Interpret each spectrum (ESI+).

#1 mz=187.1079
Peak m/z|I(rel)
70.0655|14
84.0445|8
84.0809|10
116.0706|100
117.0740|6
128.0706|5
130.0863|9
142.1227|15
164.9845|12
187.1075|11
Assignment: C8H15N2O3+; most likely C8H14N2O3 as [M+H]+. No structure assigned. RT = 0.4 min.
Ranked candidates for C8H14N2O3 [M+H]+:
Alanyl-proline, CC(N)C(=O)N1CCCC1C(=O)O, p=52%
none of these, p=48%
Peak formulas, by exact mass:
70.0655 C4H8N+
84.0445 C4H6NO+
84.0809 C5H10N+
116.0706 C5H10NO2+
128.0706 C6H10NO2+
130.0863 C6H12NO2+
187.1075 C8H15N2O3+ precursor

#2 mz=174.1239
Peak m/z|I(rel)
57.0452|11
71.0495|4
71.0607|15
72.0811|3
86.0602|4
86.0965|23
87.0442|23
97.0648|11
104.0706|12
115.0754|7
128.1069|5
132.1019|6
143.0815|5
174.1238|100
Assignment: C7H16N3O2+; most likely C7H15N3O2 as [M+H]+. No structure assigned. RT = 0.4 min.
Ranked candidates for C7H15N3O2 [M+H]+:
CN=C(NC)NCCCC(=O)O (in silico), p=22%
none of these, p=78%
Peak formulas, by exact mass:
57.0452 C2H5N2+
71.0495 C4H7O+
71.0607 C3H7N2+
72.0811 C4H10N+
86.0602 C4H8NO+
86.0965 C5H12N+
87.0442 C4H7O2+
97.0648 C6H9O+
104.0706 C4H10NO2+
115.0754 C6H11O2+
132.1019 C6H14NO2+
143.0815 C6H11N2O2+
174.1238 C7H16N3O2+ precursor

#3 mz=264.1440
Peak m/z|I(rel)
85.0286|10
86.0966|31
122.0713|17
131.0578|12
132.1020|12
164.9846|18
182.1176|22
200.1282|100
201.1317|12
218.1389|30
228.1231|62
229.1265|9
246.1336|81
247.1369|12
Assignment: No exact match. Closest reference: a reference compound, CC(C)CC(NC(C=O)C(O)C(O)C(O)CO)C(=O)O ([M+H]+ 294.1547), shifted by -30.0106 (-CH2O). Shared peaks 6, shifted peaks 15. Likely C11H21NO6, observed as [M+H]+. The link is tentative. RT = 0.4 min.
Peak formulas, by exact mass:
85.0286 C4H5O2+
86.0966 C5H12N+
132.1020 C6H14NO2+
182.1176 C10H16NO2+
200.1282 C10H18NO3+
218.1389 C10H20NO4+
228.1231 C11H18NO4+
246.1336 C11H20NO5+

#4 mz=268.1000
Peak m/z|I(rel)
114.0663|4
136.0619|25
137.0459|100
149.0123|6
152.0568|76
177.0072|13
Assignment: Not annotated. RT = 0.4 min

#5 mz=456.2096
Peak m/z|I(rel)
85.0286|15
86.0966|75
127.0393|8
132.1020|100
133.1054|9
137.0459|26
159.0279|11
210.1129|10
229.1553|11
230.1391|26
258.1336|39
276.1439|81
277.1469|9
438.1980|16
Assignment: C18H34NO12+; most likely C18H33NO12 as [M+H]+. No structure assigned. RT = 0.4 min.
Ranked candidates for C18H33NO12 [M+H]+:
CC(C)CC(NCC1(O)OC(CO)C(OC2OC(CO)C(O)C(O)C2O)C1O)C(=O)O, p=10%
CC(C)CC(NCC1(O)OCC(O)C(OC2OC(CO)C(O)C(O)C2O)C1O)C(=O)O, p=8%
none of these, p=82%
Peak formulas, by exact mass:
85.0286 C4H5O2+
86.0966 C5H12N+
127.0393 C6H7O3+
132.1020 C6H14NO2+
159.0279 C6H7O5+
210.1129 C11H16NO3+
230.1391 C11H20NO4+
258.1336 C12H20NO5+
276.1439 C12H22NO6+
438.1980 C18H32NO11+

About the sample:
Species: Homo sapiens
Acquired on: Q Exactive
Time: day 3
Method: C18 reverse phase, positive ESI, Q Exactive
Extract: ethanol-water (9:1)
Material: feces
MassIVE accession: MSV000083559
